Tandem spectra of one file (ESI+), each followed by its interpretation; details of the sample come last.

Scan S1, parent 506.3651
86.0968 / 10 "C5H12N+"; 98.9901 / 3
104.1075 / 30 "C5H14NO+"; 109.0999 / 3
120.9681 / 3; 125.0017 / 12
155.0126 / 4; 169.0270 / 3
181.0291 / 10; 184.0748 / 100
185.0759 / 5; 195.0043 / 5 "C5H8O6P+"
216.0614 / 2; 228.9876 / 3
240.1021 / 12; 267.2756 / 4
339.2621 / 2; 341.3105 / 10
342.3116 / 8; 363.2990 / 3
461.2214 / 3; 461.2627 / 8
506.3660 / 6
Interpretation: Lipid LPC O-18:2 (C26H52NO6P, [M+H]+); chains and positions are not fixed. Confidence 0.92. It comes off at 7.2 min.

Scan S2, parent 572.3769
81.0719 / 2; 83.0500 / 3
86.0954 / 5 "C5H12N+"; 104.1079 / 48 "C5H14NO+"
111.1203 / 2; 124.9981 / 2
125.1355 / 2; 146.9838 / 37 "C4H4O4P+"
176.9943 / 4; 183.0076 / 2
184.0745 / 4; 203.1788 / 2
240.1070 / 2; 293.2868 / 2
296.9448 / 2; 334.9670 / 3
341.3044 / 2; 367.2606 / 3
367.3231 / 17; 368.3243 / 3
389.3025 / 2; 469.2683 / 4 "C23H43NaO6P+"
503.2486 / 2; 513.2999 / 100 "C25H47NaO7P+ loss of C3H9N"
514.3032 / 27; 515.3004 / 6
532.3643 / 2; 572.3787 / 11
Interpretation: C28H56NNaO7P+; most likely C28H56NO7P as [M+Na]+. No structure assigned. Likely class: Glycerophospholipids. Confidence 0.93. It comes off at 7.5 min.

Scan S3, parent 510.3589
81.0680 / 4; 86.0976 / 3
97.0978 / 3; 98.1052 / 3
98.9847 / 8 "H4O4P+"; 104.1082 / 23 "C5H14NO+"
109.1052 / 3; 124.9990 / 18 "C2H6O4P+"
125.0870 / 2; 135.1163 / 6 "C10H15+"
155.0095 / 12 "C3H8O5P+"; 173.1512 / 2
181.0267 / 7; 184.0717 / 40 "C5H15NO4P+"
185.0756 / 7; 198.0524 / 3
208.9331 / 3; 240.1033 / 8
244.8929 / 3; 264.2177 / 3
283.2655 / 3; 313.3051 / 3
338.2741 / 3; 338.3081 / 6
338.3413 / 25 "C22H44NO+"; 341.3028 / 19 "C21H41O3+"
369.3359 / 100 "C23H45O3+"; 370.3385 / 25
Interpretation: Ion formula probably C25H53NO7P+. Likely class: Glycerophospholipids. Confidence 0.89. It comes off at 7.9 min.

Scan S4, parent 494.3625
86.0956 / 8 "C5H12N+"; 95.0840 / 1
98.0924 / 1; 98.9841 / 5 "H4O4P+"
104.1077 / 15 "C5H14NO+"; 109.1033 / 2
112.1117 / 1; 125.0002 / 5 "C2H6O4P+"
145.0943 / 1; 155.0105 / 9 "C3H8O5P+"
163.0195 / 1; 184.0745 / 87
185.0722 / 2; 207.1152 / 1
209.0242 / 2; 313.2710 / 5 "C19H37O3+"
322.3474 / 100 "C22H44N+"; 323.3528 / 22
324.3521 / 4; 340.3580 / 21 "C22H46NO+"
341.3611 / 5; 343.3797 / 1
420.3177 / 4; 453.3386 / 1
476.3417 / 1; 477.3588 / 1
478.3411 / 1; 494.3639 / 3 "C25H53NO6P+ precursor"
Interpretation: C25H53NO6P+; most likely C25H52NO6P as [M+H]+. No structure assigned. Likely class: Glycerophospholipids. Confidence 0.99. It comes off at 8.2 min.

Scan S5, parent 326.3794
137.0586 / 3; 147.1173 / 3
151.1074 / 4; 156.0497 / 4
184.2060 / 12 "C12H26N+"; 186.2215 / 100 "C12H28N+"
187.2249 / 13; 201.1073 / 3
326.3786 / 95 "C22H48N+ precursor"
Interpretation: [M]+ of C22H48N: Didecyl-dimethylammonium, CCCCCCCCCC[N+](C)(C)CCCCCCCCCC, or an isomer much like it. Confidence 0.96. It comes off at 8.4 min.
Candidates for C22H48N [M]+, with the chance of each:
Didecyl-dimethylammonium, CCCCCCCCCC[N+](C)(C)CCCCCCCCCC, p=0.96
other, p=0.04

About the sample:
Sample origin: Mus musculus
Mass spectrometer: maXis
Sample metadata: extract: methanol-water (7:3); health: healthy; method: C18 reverse phase, ESI positive, maXis Impact HD; treatment: gavage of phenylalanocholic, leucocholic and tyrosocholic acid mix; material: stomach; background: antibiotic treated (ampicillin, vancomycin, neomycin, metronidazole)
Study: Antibiotic Mice All Tissue
Keywords: Antibiotics, Bile Acids, Mice tissue
Accession: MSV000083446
